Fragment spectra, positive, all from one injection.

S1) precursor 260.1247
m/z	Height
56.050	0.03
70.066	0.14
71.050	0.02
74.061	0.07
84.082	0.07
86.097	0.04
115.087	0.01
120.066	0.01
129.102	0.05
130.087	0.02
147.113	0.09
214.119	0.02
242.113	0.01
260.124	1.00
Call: The ion is C10H18N3O5+. Class: Carboxylic acids and derivatives. It comes off at 554 s.
Peak formulas, by exact mass: 56.050 C3H6N+; 70.066 C4H8N+; 71.050 C4H7O+; 74.061 C3H8NO+; 84.082 C5H10N+; 86.097 C5H12N+; 115.087 C5H11N2O+; 120.066 C4H10NO3+; 129.102 C6H13N2O+; 130.087 C6H12NO2+; 147.113 C6H15N2O2+; 214.119 C9H16N3O3+ (loss of CH2O2); 260.124 precursor

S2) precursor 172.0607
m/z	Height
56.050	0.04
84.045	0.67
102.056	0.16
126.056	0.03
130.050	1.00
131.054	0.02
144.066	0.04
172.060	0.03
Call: The ion is C7H10NO4+. It comes off at 683 s.
Candidates, with the chance of each: 1-acetyl-5-oxopyrrolidine-2-carboxylic acid, CC(=O)N1C(=O)CCC1C(=O)O as [M+H]+: 0.12; N-acetyl-dl-glutamic acid, CC(=O)NC(CCC(=O)O)C(=O)O as [M+H-H2O]+: 0.03; something else: 0.85
Peak formulas, by exact mass: 56.050 C3H6N+; 84.045 C4H6NO+ (loss of C3H4O3); 102.056 C4H8NO2+ (loss of C3H2O2); 130.050 C5H8NO3+ (loss of C2H2O); 144.066 C6H10NO3+ (loss of CO); 172.060 precursor

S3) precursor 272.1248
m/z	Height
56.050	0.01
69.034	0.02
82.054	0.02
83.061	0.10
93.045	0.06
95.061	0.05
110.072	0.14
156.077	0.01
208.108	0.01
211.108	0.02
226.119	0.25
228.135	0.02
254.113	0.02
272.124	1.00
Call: The ion is C11H18N3O5+. Class: Carboxylic acids and derivatives. It comes off at 642 s.
Peak formulas, by exact mass: 56.050 C3H6N+; 69.034 C4H5O+; 83.061 C4H7N2+; 93.045 C5H5N2+; 95.061 C5H7N2+; 110.072 C5H8N3+; 156.077 C6H10N3O2+; 211.108 C10H15N2O3+ (loss of CH3NO2); 226.119 C10H16N3O3+ (loss of CH2O2); 228.135 C10H18N3O3+ (loss of CO2); 254.113 C11H16N3O4+ (loss of H2O); 272.124 precursor

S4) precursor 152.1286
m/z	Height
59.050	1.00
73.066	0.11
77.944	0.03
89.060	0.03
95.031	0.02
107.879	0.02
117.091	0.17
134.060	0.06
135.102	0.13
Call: Likely formula C6H14O3 ([M+NH4]+, ion C6H18NO3+). Class: Organooxygen compounds. It comes off at 737 s.
Peak formulas, by exact mass: 59.050 C3H7O+ (loss of C3H11NO2); 73.066 C4H9O+ (loss of C2H9NO2); 117.091 C6H13O2+ (loss of H2O + NH3); 135.102 C6H15O3+ (loss of NH3)

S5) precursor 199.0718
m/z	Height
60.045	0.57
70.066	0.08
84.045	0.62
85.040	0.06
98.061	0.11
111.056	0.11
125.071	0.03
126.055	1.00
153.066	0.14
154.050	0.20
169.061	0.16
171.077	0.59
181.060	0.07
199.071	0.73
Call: The ion is C8H11N2O4+. Class: Carboxylic acids and derivatives. It comes off at 501 s.
Candidates for C8H10N2O4 [M+H]+, with the chance of each: O=C1CC2C(=O)NC(CO)C(=O)N2C1 (in silico): 0.08; O=C1NC(CO)C(=O)N2C(=O)CCC12 (in silico): 0.04; something else: 0.88
Peak formulas, by exact mass: 60.045 C2H6NO+; 70.066 C4H8N+; 84.045 C4H6NO+; 85.040 C3H5N2O+; 98.061 C5H8NO+; 111.056 C5H7N2O+ (loss of C3H4O3); 126.055 C6H8NO2+ (loss of C2H3NO2); 153.066 C7H9N2O2+ (loss of CH2O2); 154.050 C7H8NO3+ (loss of CH3NO); 169.061 C7H9N2O3+ (loss of CH2O); 171.077 C7H11N2O3+ (loss of CO); 181.060 C8H9N2O3+ (loss of H2O); 199.071 precursor

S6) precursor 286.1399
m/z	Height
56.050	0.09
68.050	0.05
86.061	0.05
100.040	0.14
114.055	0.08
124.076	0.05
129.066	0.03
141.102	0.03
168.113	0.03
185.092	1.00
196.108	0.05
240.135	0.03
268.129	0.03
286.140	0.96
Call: The ion is C12H20N3O5+. Class: Carboxylic acids and derivatives. It comes off at 646 s.
Candidates for C12H21N3O6 [M+H-H2O]+, with the chance of each: Nicotianamine, NC(CCNC(CCN1CCC1C(=O)O)C(=O)O)C(=O)O: 0.30; something else: 0.70
Peak formulas, by exact mass: 56.050 C3H6N+; 68.050 C4H6N+; 86.061 C4H8NO+; 100.040 C4H6NO2+; 114.055 C5H8NO2+; 124.076 C7H10NO+; 185.092 C8H13N2O3+; 196.108 C9H14N3O2+ (loss of C3H6O3); 286.140 precursor

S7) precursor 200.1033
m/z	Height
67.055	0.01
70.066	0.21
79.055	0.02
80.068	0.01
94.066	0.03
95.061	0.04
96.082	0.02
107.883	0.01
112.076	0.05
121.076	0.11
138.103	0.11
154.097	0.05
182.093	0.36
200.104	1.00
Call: Likely formula C8H13N3O3 ([M+H]+, ion C8H14N3O3+). Class: Carboxylic acids and derivatives. It comes off at 518 s.
Peak formulas, by exact mass: 70.066 C4H8N+; 79.055 C6H7+; 94.066 C6H8N+; 95.061 C5H7N2+; 96.082 C6H10N+; 112.076 C6H10NO+ (loss of C2H4N2O2); 121.076 C7H9N2+ (loss of CH5NO3); 138.103 C7H12N3+ (loss of CH2O3); 154.097 C7H12N3O+ (loss of CH2O2); 182.093 C8H12N3O2+ (loss of H2O); 200.104 precursor

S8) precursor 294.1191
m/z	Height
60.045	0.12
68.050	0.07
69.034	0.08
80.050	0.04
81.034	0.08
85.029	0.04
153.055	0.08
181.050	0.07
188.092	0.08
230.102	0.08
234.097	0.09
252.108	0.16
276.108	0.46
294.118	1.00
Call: Likely formula C11H19NO8 ([M+H]+, ion C11H20NO8+). It comes off at 591 s.
Peak formulas, by exact mass: 60.045 C2H6NO+; 68.050 C4H6N+; 69.034 C4H5O+; 80.050 C5H6N+; 81.034 C5H5O+; 85.029 C4H5O2+; 153.055 C8H9O3+; 181.050 C9H9O4+; 188.092 C8H14NO4+; 230.102 C10H16NO5+ (loss of CH2O2 + H2O); 234.097 C9H16NO6+ (loss of C2H4O2); 252.108 C9H18NO7+ (loss of C2H2O); 276.108 C11H18NO7+ (loss of H2O); 294.118 precursor

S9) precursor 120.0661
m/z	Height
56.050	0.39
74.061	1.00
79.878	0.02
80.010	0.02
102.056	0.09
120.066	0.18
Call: Likely formula C4H9NO3 ([M+H]+, ion C4H10NO3+). Class: Carboxylic acids and derivatives. It comes off at 639 s.
Peak formulas, by exact mass: 56.050 C3H6N+ (loss of CH2O2 + H2O); 74.061 C3H8NO+ (loss of CH2O2); 102.056 C4H8NO2+ (loss of H2O); 120.066 precursor

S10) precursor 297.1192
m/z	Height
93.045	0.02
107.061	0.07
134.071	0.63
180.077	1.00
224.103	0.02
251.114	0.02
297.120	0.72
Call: Likely formula C12H16N4O5 ([M+H]+, ion C12H17N4O5+). Class: Carboxylic acids and derivatives. It comes off at 619 s.
Peak formulas, by exact mass: 107.061 C6H7N2+; 134.071 C7H8N3+; 180.077 C8H10N3O2+; 297.120 precursor

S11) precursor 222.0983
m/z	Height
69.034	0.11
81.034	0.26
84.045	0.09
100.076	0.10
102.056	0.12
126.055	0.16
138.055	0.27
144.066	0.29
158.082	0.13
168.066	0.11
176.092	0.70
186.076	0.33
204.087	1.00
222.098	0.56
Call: Likely formula C8H15NO6 ([M+H]+, ion C8H16NO6+). It comes off at 597 s.
Peak formulas, by exact mass: 69.034 C4H5O+; 81.034 C5H5O+; 84.045 C4H6NO+; 100.076 C5H10NO+; 102.056 C4H8NO2+; 126.055 C6H8NO2+ (loss of C2H8O4); 138.055 C7H8NO2+ (loss of CH8O4); 144.066 C6H10NO3+ (loss of C2H6O3); 158.082 C7H12NO3+ (loss of CH2O2 + H2O); 168.066 C8H10NO3+ (loss of 3 H2O); 176.092 C7H14NO4+ (loss of CH2O2); 186.076 C8H12NO4+ (loss of 2 H2O); 204.087 C8H14NO5+ (loss of H2O); 222.098 precursor

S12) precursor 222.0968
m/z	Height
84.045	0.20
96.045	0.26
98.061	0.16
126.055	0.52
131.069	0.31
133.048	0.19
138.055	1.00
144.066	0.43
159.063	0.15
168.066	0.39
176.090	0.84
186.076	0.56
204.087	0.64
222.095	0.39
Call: Likely formula C8H15NO6 ([M+H]+, ion C8H16NO6+). It comes off at 528 s.
Peak formulas, by exact mass: 84.045 C4H6NO+; 96.045 C5H6NO+; 98.061 C5H8NO+; 126.055 C6H8NO2+ (loss of C2H8O4); 138.055 C7H8NO2+ (loss of CH8O4); 144.066 C6H10NO3+ (loss of C2H6O3); 168.066 C8H10NO3+ (loss of 3 H2O); 186.076 C8H12NO4+ (loss of 2 H2O); 204.087 C8H14NO5+ (loss of H2O)

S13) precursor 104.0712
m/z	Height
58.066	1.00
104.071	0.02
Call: Likely formula C4H9NO2 ([M+H]+, ion C4H10NO2+). It comes off at 604 s.
Candidates for C4H9NO2 [M+H]+, with the chance of each: 2-aminobutyric acid, CCC(N)C(=O)O: 0.08; 3-aminoisobutanoic acid, CC(CN)C(=O)O: 0.05; N-Methyl-alanine, CNC(C)C(=O)O: 0.04; something else: 0.83
Peak formulas, by exact mass: 58.066 C3H8N+ (loss of CH2O2); 104.071 precursor

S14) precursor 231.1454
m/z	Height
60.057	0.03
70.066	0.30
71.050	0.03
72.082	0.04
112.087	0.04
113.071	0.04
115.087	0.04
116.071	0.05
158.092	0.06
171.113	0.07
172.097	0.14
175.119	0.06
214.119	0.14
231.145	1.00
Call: Likely formula C9H18N4O3 ([M+H]+, ion C9H19N4O3+). Class: Carboxylic acids and derivatives. It comes off at 601 s.
Peak formulas, by exact mass: 70.066 C4H8N+; 71.050 C4H7O+; 72.082 C4H10N+; 112.087 C5H10N3+; 113.071 C5H9N2O+; 115.087 C5H11N2O+; 116.071 C5H10NO2+; 158.092 C6H12N3O2+ (loss of C3H7NO); 171.113 C8H15N2O2+ (loss of CH4N2O); 172.097 C8H14NO3+ (loss of CH5N3); 175.119 C6H15N4O2+ (loss of C3H4O); 214.119 C9H16N3O3+ (loss of NH3); 231.145 precursor

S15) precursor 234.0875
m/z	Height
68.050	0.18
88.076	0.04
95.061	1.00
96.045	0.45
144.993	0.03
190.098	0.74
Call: Best formula C11H11N3O3 as [M+H]+; not identified further. It comes off at 494 s.
Peak formulas, by exact mass: 68.050 C4H6N+; 95.061 C5H7N2+; 96.045 C5H6NO+; 190.098 C10H12N3O+ (loss of CO2)

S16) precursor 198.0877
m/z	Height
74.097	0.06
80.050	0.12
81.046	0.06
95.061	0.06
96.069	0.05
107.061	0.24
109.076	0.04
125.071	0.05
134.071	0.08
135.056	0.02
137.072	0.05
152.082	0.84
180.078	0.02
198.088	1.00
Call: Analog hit: Nicotinuric acid | O=C(O)CNC(=O)c1cccnc1 | [M+H]+ | delta +17.0265 | +H3N. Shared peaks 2, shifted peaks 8. That gives C8H12N3O3+. The formula is firmer than the structure. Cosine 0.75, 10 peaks. It comes off at 582 s.
Peak formulas, by exact mass: 80.050 C5H6N+; 81.046 C4H5N2+; 95.061 C5H7N2+; 107.061 C6H7N2+ (loss of C2H5NO3); 109.076 C6H9N2+ (loss of C2H3NO3); 125.071 C6H9N2O+ (loss of C2H3NO2); 134.071 C7H8N3+ (loss of CH2O2 + H2O); 135.056 C7H7N2O+ (loss of CH5NO2); 137.072 C7H9N2O+ (loss of CH3NO2); 152.082 C7H10N3O+ (loss of CH2O2); 180.078 C8H10N3O2+ (loss of H2O); 198.088 precursor

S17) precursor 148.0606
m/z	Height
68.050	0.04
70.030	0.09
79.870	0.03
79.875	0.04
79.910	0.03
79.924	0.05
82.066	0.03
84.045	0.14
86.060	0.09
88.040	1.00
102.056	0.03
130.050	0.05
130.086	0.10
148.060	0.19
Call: Likely formula C5H9NO4 ([M+H]+, ion C5H10NO4+). It comes off at 673 s.
Candidates for C5H9NO4 [M+H]+, with the chance of each: 3-Aminopentanedioic acid, NC(CC(=O)O)CC(=O)O: 0.10; N-methyl-d-aspartic acid, CNC(CC(=O)O)C(=O)O: 0.06; something else: 0.84
Peak formulas, by exact mass: 70.030 C3H4NO+ (loss of C2H6O3); 84.045 C4H6NO+ (loss of CH2O2 + H2O); 86.060 C4H8NO+ (loss of CH2O3); 88.040 C3H6NO2+ (loss of C2H4O2); 130.050 C5H8NO3+ (loss of H2O); 148.060 precursor

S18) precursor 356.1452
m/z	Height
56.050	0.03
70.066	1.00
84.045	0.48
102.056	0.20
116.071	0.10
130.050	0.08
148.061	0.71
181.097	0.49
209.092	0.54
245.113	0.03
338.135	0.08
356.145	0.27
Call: Likely formula C15H21N3O7 ([M+H]+, ion C15H22N3O7+). Class: Polypeptides. It comes off at 611 s.
Candidates, with the chance of each: O=C(O)CCC(NC(=O)C1CCCN1C(=O)C1CCC(=O)N1)C(=O)O as [M+H]+ (in silico): 0.18; Glu-Pro-Glu, NC(CCC(=O)O)C(=O)N1CCCC1C(=O)NC(CCC(=O)O)C(=O)O as [M+H-H2O]+: 0.04; something else: 0.78
Peak formulas, by exact mass: 70.066 C4H8N+; 84.045 C4H6NO+; 102.056 C4H8NO2+; 116.071 C5H10NO2+; 130.050 C5H8NO3+; 148.061 C5H10NO4+; 181.097 C9H13N2O2+; 209.092 C10H13N2O3+; 338.135 C15H20N3O6+ (loss of H2O); 356.145 precursor

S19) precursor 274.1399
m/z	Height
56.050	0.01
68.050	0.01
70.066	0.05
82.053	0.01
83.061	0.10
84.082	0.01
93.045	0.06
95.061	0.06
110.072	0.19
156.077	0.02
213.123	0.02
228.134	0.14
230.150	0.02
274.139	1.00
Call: Likely formula C11H19N3O5 ([M+H]+, ion C11H20N3O5+). Class: Carboxylic acids and derivatives. It comes off at 685 s.
Candidates for C11H19N3O5 [M+H]+, with the chance of each: O=C(O)C(Cc1cnc[nH]1)NCCC(O)C(O)CO (in silico): 0.08; O=C(O)C(Cc1cnc[nH]1)NCC(O)CC(O)CO (in silico): 0.05; something else: 0.87
Peak formulas, by exact mass: 56.050 C3H6N+; 68.050 C4H6N+; 70.066 C4H8N+; 83.061 C4H7N2+; 84.082 C5H10N+; 93.045 C5H5N2+; 95.061 C5H7N2+; 110.072 C5H8N3+; 156.077 C6H10N3O2+; 213.123 C10H17N2O3+ (loss of CH3NO2); 228.134 C10H18N3O3+ (loss of CH2O2); 230.150 C10H20N3O3+ (loss of CO2); 274.139 precursor

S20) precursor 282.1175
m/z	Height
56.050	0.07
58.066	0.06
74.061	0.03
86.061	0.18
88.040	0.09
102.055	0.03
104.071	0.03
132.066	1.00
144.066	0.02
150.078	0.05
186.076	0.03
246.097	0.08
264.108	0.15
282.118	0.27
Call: Likely formula C10H19NO8 ([M+H]+, ion C10H20NO8+). Class: Carboxylic acids and derivatives. It comes off at 604 s.
Candidates for C10H19NO8 [M+H]+, with the chance of each: N-(1-Deoxy-1-fructosyl)threonine, CC(O)C(NCC1(O)OC(CO)C(O)C1O)C(=O)O: 0.09; CC(O)C(NCC1(O)OCC(O)C(O)C1O)C(=O)O: 0.05; CC(O)C(NCC(=O)C(O)C(O)C(O)CO)C(=O)O: 0.05; something else: 0.81
Peak formulas, by exact mass: 56.050 C3H6N+; 58.066 C3H8N+; 86.061 C4H8NO+; 88.040 C3H6NO2+; 132.066 C5H10NO3+; 246.097 C10H16NO6+ (loss of 2 H2O); 264.108 C10H18NO7+ (loss of H2O); 282.118 precursor

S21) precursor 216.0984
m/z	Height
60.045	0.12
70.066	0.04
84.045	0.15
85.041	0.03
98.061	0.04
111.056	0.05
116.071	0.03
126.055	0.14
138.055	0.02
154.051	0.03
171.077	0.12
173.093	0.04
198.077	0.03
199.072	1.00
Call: The ion is C8H14N3O4+. Class: Carboxylic acids and derivatives. It comes off at 494 s.
Peak formulas, by exact mass: 60.045 C2H6NO+; 84.045 C4H6NO+; 98.061 C5H8NO+; 111.056 C5H7N2O+; 126.055 C6H8NO2+ (loss of C2H6N2O2); 171.077 C7H11N2O3+ (loss of CH3NO); 199.072 C8H11N2O4+ (loss of NH3)

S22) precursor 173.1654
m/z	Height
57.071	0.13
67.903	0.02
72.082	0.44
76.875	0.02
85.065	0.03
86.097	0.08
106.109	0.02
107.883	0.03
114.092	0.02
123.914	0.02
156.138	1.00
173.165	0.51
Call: Likely formula C9H20N2O ([M+H]+, ion C9H21N2O+). Class: Carboximidic acids and derivatives. It comes off at 745 s.
Peak formulas, by exact mass: 57.071 C4H9+; 72.082 C4H10N+; 86.097 C5H12N+ (loss of C4H9NO); 156.138 C9H18NO+ (loss of NH3); 173.165 precursor

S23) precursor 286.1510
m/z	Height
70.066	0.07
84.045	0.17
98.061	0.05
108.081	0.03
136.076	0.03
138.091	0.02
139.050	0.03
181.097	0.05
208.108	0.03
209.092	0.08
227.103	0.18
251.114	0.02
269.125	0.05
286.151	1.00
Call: Likely formula C11H19N5O4 ([M+H]+, ion C11H20N5O4+). Class: Carboxylic acids and derivatives. It comes off at 761 s.
Candidates for C11H19N5O4 [M+H]+, with the chance of each: cyclo(L-arginyl-glutamyl), N=C(N)NCCCC1NC(=O)C(CCC(=O)O)NC1=O: 0.48; something else: 0.52
Peak formulas, by exact mass: 70.066 C4H8N+; 84.045 C4H6NO+; 98.061 C5H8NO+; 108.081 C7H10N+; 136.076 C8H10NO+; 138.091 C8H12NO+; 139.050 C6H7N2O2+; 181.097 C9H13N2O2+; 208.108 C10H14N3O2+ (loss of CH6N2O2); 209.092 C10H13N2O3+ (loss of CH7N3O); 227.103 C10H15N2O4+ (loss of CH5N3); 251.114 C11H15N4O3+ (loss of H2O + NH3); 269.125 C11H17N4O4+ (loss of NH3); 286.151 precursor

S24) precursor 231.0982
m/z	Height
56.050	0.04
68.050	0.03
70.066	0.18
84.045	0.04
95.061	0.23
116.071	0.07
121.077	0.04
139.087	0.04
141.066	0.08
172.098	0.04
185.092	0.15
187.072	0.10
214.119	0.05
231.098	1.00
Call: Ion formula probably C9H15N2O5+. It comes off at 617 s.
Peak formulas, by exact mass: 56.050 C3H6N+; 68.050 C4H6N+; 70.066 C4H8N+; 84.045 C4H6NO+; 95.061 C5H7N2+; 116.071 C5H10NO2+; 121.077 C7H9N2+; 139.087 C7H11N2O+ (loss of C2H4O4); 141.066 C6H9N2O2+ (loss of C3H6O3); 172.098 C8H14NO3+ (loss of CHNO2); 185.092 C8H13N2O3+ (loss of CH2O2); 187.072 C7H11N2O4+ (loss of C2H4O); 231.098 precursor

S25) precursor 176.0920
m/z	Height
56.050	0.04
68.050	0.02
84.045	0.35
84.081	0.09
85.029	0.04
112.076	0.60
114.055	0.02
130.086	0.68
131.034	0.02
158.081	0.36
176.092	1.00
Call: The ion is C7H14NO4+. Class: Carboxylic acids and derivatives. It comes off at 532 s.
Peak formulas, by exact mass: 56.050 C3H6N+; 84.045 C4H6NO+ (loss of C3H8O3); 84.081 C5H10N+ (loss of C2H4O4); 85.029 C4H5O2+ (loss of C3H9NO2); 112.076 C6H10NO+ (loss of CH2O2 + H2O); 130.086 C6H12NO2+ (loss of CH2O2); 158.081 C7H12NO3+ (loss of H2O); 176.092 precursor

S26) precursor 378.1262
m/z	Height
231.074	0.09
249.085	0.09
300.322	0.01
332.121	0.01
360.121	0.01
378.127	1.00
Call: Likely formula C15H21N3O7 ([M+Na]+, ion C15H21N3NaO7+). Class: Carboxylic acids and derivatives. It comes off at 624 s.
Candidates for C15H21N3O7 [M+Na]+, with the chance of each: O=C(O)CCC(NC(=O)CCC1NC(=O)C2CCCN2C1=O)C(=O)O (in silico): 0.07; O=C(O)CCC(NC(=O)C1CCCN1C(=O)C1CCC(=O)N1)C(=O)O (in silico): 0.04; something else: 0.89
Peak formulas, by exact mass: 231.074 C10H12N2NaO3+; 249.085 C10H14N2NaO4+; 332.121 C14H19N3NaO5+ (loss of CH2O2); 378.127 precursor

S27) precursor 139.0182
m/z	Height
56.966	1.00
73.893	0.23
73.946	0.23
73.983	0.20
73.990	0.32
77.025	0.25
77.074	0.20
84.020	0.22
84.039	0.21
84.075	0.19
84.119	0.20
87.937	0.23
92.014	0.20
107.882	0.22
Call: Unassigned. It comes off at 775 s.

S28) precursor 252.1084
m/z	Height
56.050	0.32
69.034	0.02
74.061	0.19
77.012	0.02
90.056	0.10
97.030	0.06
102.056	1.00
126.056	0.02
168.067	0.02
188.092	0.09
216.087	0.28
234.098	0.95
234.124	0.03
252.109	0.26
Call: Likely formula C9H17NO7 ([M+H]+, ion C9H18NO7+). Class: Carboxylic acids and derivatives. It comes off at 647 s.
Candidates for C9H17NO7 [M+H]+, with the chance of each: N-(1-Deoxy-1-fructosyl)alanine, CC(NCC1(O)OC(CO)C(O)C1O)C(=O)O: 0.21; N-(1-deoxy-fructopyranos-1-yl)-alanine betaine, CC(NCC1(O)OCC(O)C(O)C1O)C(=O)O: 0.16; CC(NC(C=O)C(O)C(O)C(O)CO)C(=O)O: 0.14; CC(NCC(=O)C(O)C(O)C(O)CO)C(=O)O: 0.04; something else: 0.45
Peak formulas, by exact mass: 56.050 C3H6N+; 74.061 C3H8NO+; 90.056 C3H8NO2+; 97.030 C5H5O2+; 102.056 C4H8NO2+; 188.092 C8H14NO4+ (loss of CH2O2 + H2O); 216.087 C9H14NO5+ (loss of 2 H2O); 234.098 C9H16NO6+ (loss of H2O); 252.109 precursor

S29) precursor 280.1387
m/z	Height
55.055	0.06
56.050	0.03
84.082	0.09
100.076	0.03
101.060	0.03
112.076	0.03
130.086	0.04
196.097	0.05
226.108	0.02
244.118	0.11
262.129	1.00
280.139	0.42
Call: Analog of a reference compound (CC(CO)NC(C=O)C(O)C(O)C(O)CO); mass difference +42.0106, +C2H2O. 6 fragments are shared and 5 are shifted. Formula C11H21NO7, [M+H]+. The formula is firmer than the structure. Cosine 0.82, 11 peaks. It comes off at 733 s.
Peak formulas, by exact mass: 84.082 C5H10N+; 100.076 C5H10NO+; 112.076 C6H10NO+; 130.086 C6H12NO2+; 196.097 C10H14NO3+ (loss of CH8O4); 226.108 C11H16NO4+ (loss of 3 H2O); 244.118 C11H18NO5+ (loss of 2 H2O); 262.129 C11H20NO6+ (loss of H2O); 280.139 precursor

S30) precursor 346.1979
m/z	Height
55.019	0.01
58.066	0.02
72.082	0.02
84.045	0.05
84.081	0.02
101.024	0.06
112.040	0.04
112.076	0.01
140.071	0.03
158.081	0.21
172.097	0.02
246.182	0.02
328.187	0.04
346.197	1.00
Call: Likely formula C15H27N3O6 ([M+H]+, ion C15H28N3O6+). Class: Carboxylic acids and derivatives. It comes off at 636 s.
Candidates for C15H27N3O6 [M+H]+, with the chance of each: O=C(O)CCC(=O)NCCCCNCCCNC(=O)CCC(=O)O (in silico): 0.22; something else: 0.78
Peak formulas, by exact mass: 55.019 C3H3O+; 58.066 C3H8N+; 72.082 C4H10N+; 84.045 C4H6NO+; 84.081 C5H10N+; 101.024 C4H5O3+; 112.040 C5H6NO2+; 112.076 C6H10NO+; 140.071 C7H10NO2+; 158.081 C7H12NO3+; 172.097 C8H14NO3+; 246.182 C11H24N3O3+; 328.187 C15H26N3O5+ (loss of H2O); 346.197 precursor

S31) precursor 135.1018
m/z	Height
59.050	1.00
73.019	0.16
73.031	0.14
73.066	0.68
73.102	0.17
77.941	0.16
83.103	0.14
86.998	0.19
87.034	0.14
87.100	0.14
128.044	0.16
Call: Likely formula C6H14O3 ([M+H]+, ion C6H15O3+). It comes off at 485 s.
Candidates for C6H14O3 [M+H]+, with the chance of each: Diglyme, COCCOCCOC: 0.41; 1,2,6-Hexanetriol, OCCCCC(O)CO: 0.23; poly(propylene glycol) macromolecule, CC(O)COC(C)CO: 0.03; something else: 0.33
Peak formulas, by exact mass: 59.050 C3H7O+ (loss of C3H8O2); 73.066 C4H9O+ (loss of C2H6O2); 73.102 C5H13+ (loss of CH2O3)

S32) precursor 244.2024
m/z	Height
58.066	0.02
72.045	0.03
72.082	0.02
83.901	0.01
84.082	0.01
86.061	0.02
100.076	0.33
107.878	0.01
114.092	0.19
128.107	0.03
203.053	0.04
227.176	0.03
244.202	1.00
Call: The ion is C12H26N3O2+. Class: Carboxylic acids and derivatives. It comes off at 671 s.
Peak formulas, by exact mass: 58.066 C3H8N+; 72.045 C3H6NO+; 72.082 C4H10N+; 86.061 C4H8NO+; 100.076 C5H10NO+; 114.092 C6H12NO+; 128.107 C7H14NO+; 227.176 C12H23N2O2+ (loss of NH3); 244.202 precursor

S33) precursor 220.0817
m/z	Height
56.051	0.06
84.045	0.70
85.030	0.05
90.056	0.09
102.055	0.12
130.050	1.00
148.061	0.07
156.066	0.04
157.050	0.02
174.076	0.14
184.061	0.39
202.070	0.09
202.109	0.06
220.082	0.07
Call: Likely formula C8H13NO6 ([M+H]+, ion C8H14NO6+). Class: Carboxylic acids and derivatives. It comes off at 659 s.
Candidates for C8H13NO6 [M+H]+, with the chance of each: N-lactoylglutamic acid, CC(O)C(=O)NC(CCC(=O)O)C(=O)O: 0.49; something else: 0.51
Peak formulas, by exact mass: 84.045 C4H6NO+; 90.056 C3H8NO2+; 102.055 C4H8NO2+; 130.050 C5H8NO3+ (loss of C3H6O3); 148.061 C5H10NO4+ (loss of C3H4O2); 156.066 C7H10NO3+ (loss of CH2O2 + H2O); 174.076 C7H12NO4+ (loss of CH2O2); 184.061 C8H10NO4+ (loss of 2 H2O); 202.070 C8H12NO5+ (loss of H2O); 220.082 precursor

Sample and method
Organism: Homo sapiens
MS platform: Thermo Q Exactive HF hybrid Orbitrap
Run details: clinical group: not peanut allergic (tolerant); time: infancy; material: feces; allergic infant: Tolerant infant; chromatography: HILIC; SeQuant ZIC-pHILIC (150 x 2.1 mm,5um)
Title: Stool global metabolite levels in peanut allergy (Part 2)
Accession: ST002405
